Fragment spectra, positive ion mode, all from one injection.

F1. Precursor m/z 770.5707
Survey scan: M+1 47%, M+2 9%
intense [> 30 %]: 184.0735 [C5H15NO4P+]. moderate [5–30 %]: 770.5817, 125.0000 [C2H6O4P+], 86.0965 [C5H12N+].
Identity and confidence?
The ion is C43H81NO8P+. Likely class: Glycerophospholipids. Eluted at 4.8 min. Collision energy 30.

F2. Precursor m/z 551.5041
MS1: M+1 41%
intense [> 30 %]: 551.5038 [C35H67O4+ (precursor)]. moderate [5–30 %]: 239.2372 [C16H31O+], 123.1170 [C9H15+], 109.1013 [C8H13+], 97.1013 [C7H13+], 95.0856 [C7H11+], 85.1013 [C6H13+], 83.0856 [C6H11+], 81.0700 [C6H9+], 71.0857 [C5H11+]. faint [≤ 5 %]: 221.2264 [C16H29+], 151.1478 [C11H19+], 137.1327 [C10H17+], 111.1168 [C8H15+].
What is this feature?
The ion is C35H67O4+. Likely class: Glycerolipids. Eluted at 4.8 min. Collision energy 30.

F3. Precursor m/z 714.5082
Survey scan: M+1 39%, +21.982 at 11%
intense [> 30 %]: 573.4882 [C37H65O4+]. moderate [5–30 %]: 599.5035, 121.1013 [C9H13+], 95.0857 [C7H11+], 93.0700 [C7H9+], 81.0700 [C6H9+]. faint [≤ 5 %]: 239.2377, 135.1169, 109.1014 [C8H13+], 107.0858, 85.1013, 83.0857, 79.0543 [C6H7+], 71.0857.
Best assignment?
phosphatidylethanolamine; PE 34:3; C39H72NO8P; [M+H]+. Eluted at 4.8 min. Collision energy 30.

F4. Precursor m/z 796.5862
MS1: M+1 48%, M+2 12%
intense [> 30 %]: 184.0735 [C5H15NO4P+]. moderate [5–30 %]: 796.5858 [C45H83NO8P+ (precursor)], 86.0965 [C5H12N+]. faint [≤ 5 %]: 124.9999 [C2H6O4P+].
What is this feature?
Best ion formula, uncertain: C45H83NO8P+. Eluted at 4.9 min. Collision energy 30.

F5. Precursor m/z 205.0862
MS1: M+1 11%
intense [> 30 %]: 149.0235 [C8H5O3+ loss of C4H8].
Best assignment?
The ion is C12H13O3+. May be an in-source fragment. Eluted at 4.8 min. Collision energy 30.

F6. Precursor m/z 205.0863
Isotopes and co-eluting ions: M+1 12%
intense [> 30 %]: 149.0235 [C8H5O3+ loss of C4H8].
Best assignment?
The ion is C12H13O3+. May be an in-source fragment. Eluted at 4.9 min. Collision energy 30.

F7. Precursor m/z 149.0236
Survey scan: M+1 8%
intense [> 30 %]: 149.0236 [C8H5O3+ (precursor)]. moderate [5–30 %]: 121.0285 [C7H5O2+ loss of CO]. faint [≤ 5 %]: 146.0798, 121.0396, 111.0442, 93.0336 [C6H5O+ loss of C2O2].
Annotation?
The ion is C8H5O3+. Eluted at 4.8 min. Collision energy 30.

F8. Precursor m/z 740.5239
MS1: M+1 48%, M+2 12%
intense [> 30 %]: 599.5039 [C39H67O4+]. moderate [5–30 %]: 121.1014 [C9H13+], 95.0856 [C7H11+], 93.0700 [C7H9+], 81.0700 [C6H9+]. faint [≤ 5 %]: 551.5038, 304.2642, 135.1169 [C10H15+], 123.1170, 109.1013 [C8H13+], 107.0857 [C8H11+], 97.1013, 83.0856 [C6H11+], 79.0544 [C6H7+].
What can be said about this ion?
Fragments are those of a phosphatidylethanolamine. Mass fits PE 36:4, C41H74NO8P, as [M+H]+. Sum composition; the individual chains are not resolved. Eluted at 4.8 min. Collision energy 30.

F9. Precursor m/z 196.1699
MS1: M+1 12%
intense [> 30 %]: 196.1698 [C12H22NO+ (precursor)]. faint [≤ 5 %]: 95.0857 [C7H11+], 84.0445 [C4H6NO+].
Annotation?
The ion is C12H22NO+. Eluted at 4.9 min. Collision energy 30.

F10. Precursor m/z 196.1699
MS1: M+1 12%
intense [> 30 %]: 196.1699 [C12H22NO+ (precursor)]. faint [≤ 5 %]: 95.0857 [C7H11+], 84.0447 [C4H6NO+], 81.0699 [C6H9+].
Identity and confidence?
The ion is C12H22NO+. Eluted at 4.8 min. Collision energy 30.

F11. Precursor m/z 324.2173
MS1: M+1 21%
intense [> 30 %]: 149.0237 [C8H5O3+]. moderate [5–30 %]: 205.0854. faint [≤ 5 %]: 219.1619, 219.1405, 139.0985.
Identity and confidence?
The ion is C18H30NO4+. Likely class: Benzene and substituted derivatives. May be an in-source fragment. Eluted at 4.8 min. Collision energy 30.

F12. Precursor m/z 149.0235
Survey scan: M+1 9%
intense [> 30 %]: 149.0235 [C8H5O3+ (precursor)]. moderate [5–30 %]: 121.0395, 121.0285 [C7H5O2+ loss of CO]. faint [≤ 5 %]: 111.0442, 93.0335 [C6H5O+ loss of C2O2].
Which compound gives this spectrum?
The ion is C8H5O3+. Eluted at 4.9 min. Collision energy 30.

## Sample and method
Organism: Arabidopsis thaliana
MS platform: Thermo Q Exactive HF hybrid Orbitrap
Material: plant tissue
Method: lipidomics, CSH C18, positive mode
Study: Arabidopsis Nit1 knockout metabolomics
